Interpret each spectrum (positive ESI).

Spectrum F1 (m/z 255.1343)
- vs (> 60 %): 255.134 [C12H19N2O4+ precursor] / 209.129 [C11H17N2O2+ loss of CH2O2]
- s (25–60 %): 151.087 [C8H11N2O+]
- m (5–25 %): 191.118 [C11H15N2O+ loss of CH2O2 + H2O] / 181.134 [C10H17N2O+ loss of C2H2O3] / 192.102 [C11H14NO2+ loss of CH5NO2] / 124.076 [C7H10NO+] / 197.092 [C9H13N2O3+ loss of C3H6O] / 152.071 [C8H10NO2+] / 87.044 [C4H7O2+] / 237.124 [C12H17N2O3+ loss of H2O] / 150.092 [C9H12NO+] / 113.964
- w (≤ 5 %): 81.070 [C6H9+] / 238.107 [C12H16NO4+ loss of NH3] / 164.107 / 237.038 / 99.044 / 95.049 / 139.086 / 88.076 / 85.059 / 110.060 / 237.074 / 82.065 / 149.059 / 123.080 / 86.060
Annotation: C12H19N2O4+; most likely C12H18N2O4 as [M+H]+. No structure assigned. Confidence 0.72. It comes off at 1.0 min.

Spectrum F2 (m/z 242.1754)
- vs (> 60 %): 242.176 [C13H24NO3+ precursor]
- s (25–60 %): 168.139 [C10H18NO+ loss of C3H6O2]
- m (5–25 %): 126.092 [C7H12NO+] / 224.129 / 108.081 [C7H10N+] / 206.118 / 224.164 [C13H22NO2+ loss of H2O] / 150.128 [C10H16N+ loss of C3H8O3]
- w (≤ 5 %): 144.102 [C7H14NO2+ loss of C6H10O] / 182.118 [C10H16NO2+ loss of C3H8O] / 164.107 [C10H14NO+ loss of C3H10O2] / 110.097 / 219.019 / 86.060 / 172.990 / 107.086 / 184.133 / 124.076 / 166.086 / 88.076 / 206.153 / 201.007 / 109.065 / 128.071 / 183.126 / 100.076
Annotation: C13H24NO3+; most likely C13H23NO3 as [M+H]+. No structure assigned. Confidence 0.91. It comes off at 1.0 min.

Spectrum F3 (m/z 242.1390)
- vs (> 60 %): 168.139 [C10H18NO+ loss of C2H2O3]
- s (25–60 %): 242.140 [C12H20NO4+ precursor] / 126.092 [C7H12NO+]
- m (5–25 %): 224.129 [C12H18NO3+ loss of H2O] / 108.081 [C7H10N+] / 224.164 / 206.118 [C12H16NO2+ loss of 2 H2O] / 150.128 [C10H16N+ loss of C2H4O4] / 144.102 [C7H14NO2+ loss of C5H6O2] / 164.108 [C10H14NO+ loss of C2H6O3]
- w (≤ 5 %): 110.097 / 172.990 / 86.060 / 206.154 / 184.134 / 107.086 / 182.118 / 102.091 / 219.020 / 210.150 / 84.081 / 88.076 / 114.055 / 95.086 / 197.128 / 81.070 / 154.123 / 224.095
Annotation: C12H20NO4+; most likely C12H19NO4 as [M+H]+. No structure assigned. Confidence 0.89. It comes off at 1.1 min.

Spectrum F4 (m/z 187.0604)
- vs (> 60 %): 141.055 [C7H9O3+ loss of CH2O2]
- s (25–60 %): 95.049 [C6H7O+ loss of C2H4O4]
- m (5–25 %): 123.044 [C7H7O2+ loss of CH2O2 + H2O] / 113.060 [C6H9O2+ loss of C2H2O3] / 99.044 [C5H7O2+ loss of C3H4O3] / 169.050 [C8H9O4+ loss of H2O] / 187.060 [C8H11O5+ precursor] / 127.039 [C6H7O3+ loss of C2H4O2] / 81.034 [C5H5O+] / 151.039 [C8H7O3+ loss of 2 H2O] / 83.049 [C5H7O+] / 85.029 [C4H5O2+] / 109.065 [C7H9O+ loss of CH2O4] / 81.070 [C6H9+] / 151.076
- w (≤ 5 %): 109.029 [C6H5O2+ loss of C2H6O3] / 123.081 / 97.065 [C6H9O+ loss of C2H2O4] / 115.087 / 95.086 / 111.044 / 79.055 / 169.086 / 85.065 / 125.060 / 97.029 / 87.044 / 84.960
Annotation: Ion formula C8H11O5+; adduct and structure open. Confidence 0.99. It comes off at 1.2 min.

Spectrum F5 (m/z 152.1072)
- vs (> 60 %): 152.107 [C9H14NO+ precursor]
- s (25–60 %): 134.097 [C9H12N+ loss of H2O]
- m (5–25 %): 108.081 [C7H10N+ loss of C2H4O] / 124.112 [C8H14N+ loss of CO]
- w (≤ 5 %): 124.076 [C7H10NO+ loss of C2H4] / 117.070 [C9H9+ loss of H2O + NH3] / 107.086 [C8H11+ loss of CH3NO] / 93.070 [C7H9+ loss of C2H5NO] / 135.081 [C9H11O+ loss of NH3] / 88.023 / 88.004 / 94.065 [C6H8N+ loss of C3H6O] / 79.055 / 97.010 / 91.054 / 110.060 / 134.061 / 106.065 / 79.018 / 107.049 / 120.081 / 110.097 / 115.964
Annotation: Ion formula C9H14NO+; adduct and structure open. Confidence 1.00. It comes off at 1.2 min.

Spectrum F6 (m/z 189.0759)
- vs (> 60 %): 153.055 [C8H9O3+ loss of 2 H2O]
- s (25–60 %): 135.044 [C8H7O2+ loss of 3 H2O] / 125.060 [C7H9O2+ loss of CH2O2 + H2O] / 99.044 [C5H7O2+ loss of C3H6O3] / 111.044 [C6H7O2+ loss of C2H6O3] / 171.066 [C8H11O4+ loss of H2O] / 83.049 [C5H7O+]
- m (5–25 %): 97.065 [C6H9O+ loss of C2H4O4] / 143.070 [C7H11O3+ loss of CH2O2] / 129.055 [C6H9O3+ loss of C2H4O2] / 81.070 [C6H9+] / 79.054 [C6H7+] / 107.049 [C7H7O+ loss of CH6O4] / 87.044 [C4H7O2+] / 95.049 [C6H7O+ loss of C2H6O4] / 109.065 [C7H9O+ loss of CH4O4] / 101.060 [C5H9O2+ loss of C3H4O3] / 115.039 [C5H7O3+ loss of C3H6O2] / 131.069 / 189.075 [C8H13O5+ precursor] / 85.029 [C4H5O2+] / 99.068 / 153.090 / 107.086
- w (≤ 5 %): 147.065 [C6H11O4+ loss of C2H2O] / 113.060 [C6H9O2+ loss of C2H4O3] / 141.055 / 97.029
Annotation: Ion formula C8H13O5+; adduct and structure open. Confidence 0.98. It comes off at 1.3 min.

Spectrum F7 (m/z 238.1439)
- vs (> 60 %): 238.144 [C13H20NO3+ precursor]
- m (5–25 %): 178.123 [C11H16NO+ loss of C2H4O2] / 88.076 [C4H10NO+] / 180.102 [C10H14NO2+ loss of C3H6O] / 220.098
- w (≤ 5 %): 220.133 [C13H18NO2+ loss of H2O] / 215.022 / 120.081 [C8H10N+] / 134.096 [C9H12N+] / 162.091 [C10H12NO+ loss of C3H8O2] / 195.123 / 203.055 / 89.060 / 99.044 [C5H7O2+] / 178.087 [C10H12NO2+ loss of C3H8O] / 192.101 [C11H14NO2+ loss of C2H6O] / 166.086 [C9H12NO2+ loss of C4H8O] / 133.086 / 202.086 / 87.044 [C4H7O2+] / 189.043 / 206.118 [C12H16NO2+ loss of CH4O] / 233.033 / 171.033 / 149.060 [C9H9O2+ loss of C4H11NO] / 143.034 / 150.092 [C9H12NO+ loss of C4H8O2] / 192.138 [C12H18NO+ loss of CH2O2]
Annotation: Ion formula C13H20NO3+; adduct and structure open. Confidence 0.98. It comes off at 1.5 min.

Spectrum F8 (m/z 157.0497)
- vs (> 60 %): 111.044 [C6H7O2+ loss of CH2O2]
- s (25–60 %): 97.029 [C5H5O2+ loss of C2H4O2]
- m (5–25 %): 83.049 [C5H7O+ loss of C2H2O3] / 97.065 / 139.039 [C7H7O3+ loss of H2O] / 157.050 [C7H9O4+ precursor] / 129.055 [C6H9O3+ loss of CO] / 121.029 [C7H5O2+ loss of 2 H2O] / 139.075 / 111.081
- w (≤ 5 %): 93.070 / 93.034 / 99.044 / 115.964 / 95.049 / 83.086
Annotation: C7H9O4+; most likely C7H8O4 as [M+H]+. No structure assigned. Confidence 0.84. It comes off at 1.6 min.

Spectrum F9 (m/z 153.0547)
- vs (> 60 %): 153.055 [C8H9O3+ precursor] / 79.054 [C6H7+ loss of C2H2O3] / 125.060 [C7H9O2+ loss of CO] / 107.049 [C7H7O+ loss of CH2O2] / 111.044 [C6H7O2+ loss of C2H2O] / 95.049 [C6H7O+ loss of C2H2O2]
- s (25–60 %): 135.044 [C8H7O2+ loss of H2O] / 97.065 [C6H9O+ loss of C2O2] / 107.086
- m (5–25 %): 83.049 [C5H7O+ loss of C3H2O2] / 109.065 [C7H9O+ loss of CO2] / 81.070 [C6H9+ loss of C2O3] / 93.070 / 111.080 / 135.081 / 77.039 [C6H5+ loss of C2H4O3] / 111.968 / 109.101 / 121.040 / 91.054 [C7H7+ loss of CH2O3] / 93.034 [C6H5O+ loss of C2H4O2]
- w (≤ 5 %): 135.117 / 125.096 / 81.034 [C5H5O+ loss of C3H4O2] / 89.002 / 95.086 / 129.979 / 117.070
Annotation: Ion formula C8H9O3+; adduct and structure open. Confidence 1.00. It comes off at 1.6 min.

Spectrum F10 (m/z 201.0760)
- vs (> 60 %): 155.070 [C8H11O3+ loss of CH2O2] / 137.060 [C8H9O2+ loss of CH2O2 + H2O]
- s (25–60 %): 86.060 / 141.055 [C7H9O3+ loss of C2H4O2] / 95.049 [C6H7O+] / 173.129 / 183.065 [C9H11O4+ loss of H2O] / 201.075 [C9H13O5+ precursor] / 109.065 [C7H9O+ loss of C2H4O4] / 165.055 [C9H9O3+ loss of 2 H2O]
- m (5–25 %): 155.118 / 88.076 / 99.044 [C5H7O2+] / 85.029 [C4H5O2+] / 113.060 [C6H9O2+ loss of C3H4O3] / 127.076 [C7H11O2+ loss of C2H2O3] / 183.113 / 123.044 [C7H7O2+ loss of C2H6O3] / 81.070 [C6H9+] / 93.070 [C7H9+] / 97.065 [C6H9O+] / 101.023 [C4H5O3+] / 98.060 / 83.049 [C5H7O+] / 123.080 / 165.091 / 111.044 [C6H7O2+ loss of C3H6O3] / 116.071
Annotation: Ion formula C9H13O5+; adduct and structure open. Confidence 0.98. It comes off at 1.7 min.

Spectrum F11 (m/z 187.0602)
- vs (> 60 %): 141.055 [C7H9O3+ loss of CH2O2]
- s (25–60 %): 95.049 [C6H7O+ loss of C2H4O4] / 113.060 [C6H9O2+ loss of C2H2O3] / 169.050 [C8H9O4+ loss of H2O]
- m (5–25 %): 99.044 [C5H7O2+ loss of C3H4O3] / 169.086 / 109.065 [C7H9O+ loss of CH2O4] / 123.044 [C7H7O2+ loss of CH2O2 + H2O] / 95.086 / 127.039 [C6H7O3+ loss of C2H4O2] / 81.070 [C6H9+] / 123.081 / 151.076 / 97.065 [C6H9O+ loss of C2H2O4] / 83.049 [C5H7O+] / 141.091 / 151.039 [C8H7O3+ loss of 2 H2O] / 187.060 [C8H11O5+ precursor] / 111.044 [C6H7O2+ loss of C2H4O3] / 127.075 / 85.029 [C4H5O2+] / 81.034 [C5H5O+] / 109.029 [C6H5O2+ loss of C2H6O3] / 79.054 [C6H7+] / 85.065 [C5H9O+] / 125.060 [C7H9O2+ loss of CH2O3] / 99.080 [C6H11O+ loss of C2O4] / 87.044 [C4H7O2+]
Annotation: Ion formula C8H11O5+; adduct and structure open. Confidence 0.99. It comes off at 1.8 min.

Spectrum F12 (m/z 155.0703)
- vs (> 60 %): 109.065 [C7H9O+ loss of CH2O2] / 85.065 [C5H9O+ loss of C3H2O2] / 127.075 [C7H11O2+ loss of CO] / 93.070 [C7H9+ loss of CH2O3] / 81.070 [C6H9+ loss of C2H2O3]
- s (25–60 %): 95.049 [C6H7O+ loss of C2H4O2] / 113.964 / 155.070 [C8H11O3+ precursor] / 131.974 / 109.101
- m (5–25 %): 137.060 [C8H9O2+ loss of H2O] / 95.086 / 137.096 / 90.948 / 132.026 / 97.065 [C6H9O+ loss of C2H2O2] / 79.054 [C6H7+ loss of C2H4O3] / 113.060 [C6H9O2+ loss of C2H2O] / 91.054 [C7H7+ loss of CH2O2 + H2O] / 83.049 [C5H7O+ loss of C3H4O2] / 119.086
- w (≤ 5 %): 111.044 [C6H7O2+ loss of C2H4O] / 99.044 [C5H7O2+ loss of C3H4O] / 123.020 / 118.028 / 85.029 / 109.029 / 97.029
Annotation: Ion formula C8H11O3+; adduct and structure open. Confidence 0.99. It comes off at 1.8 min.

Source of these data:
Source given for the study: environmental samples
Acquired on: Q Exactive
Preparation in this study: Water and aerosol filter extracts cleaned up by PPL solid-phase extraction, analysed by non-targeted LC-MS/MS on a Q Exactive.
Sample metadata: material: aerosol filter extract
Project: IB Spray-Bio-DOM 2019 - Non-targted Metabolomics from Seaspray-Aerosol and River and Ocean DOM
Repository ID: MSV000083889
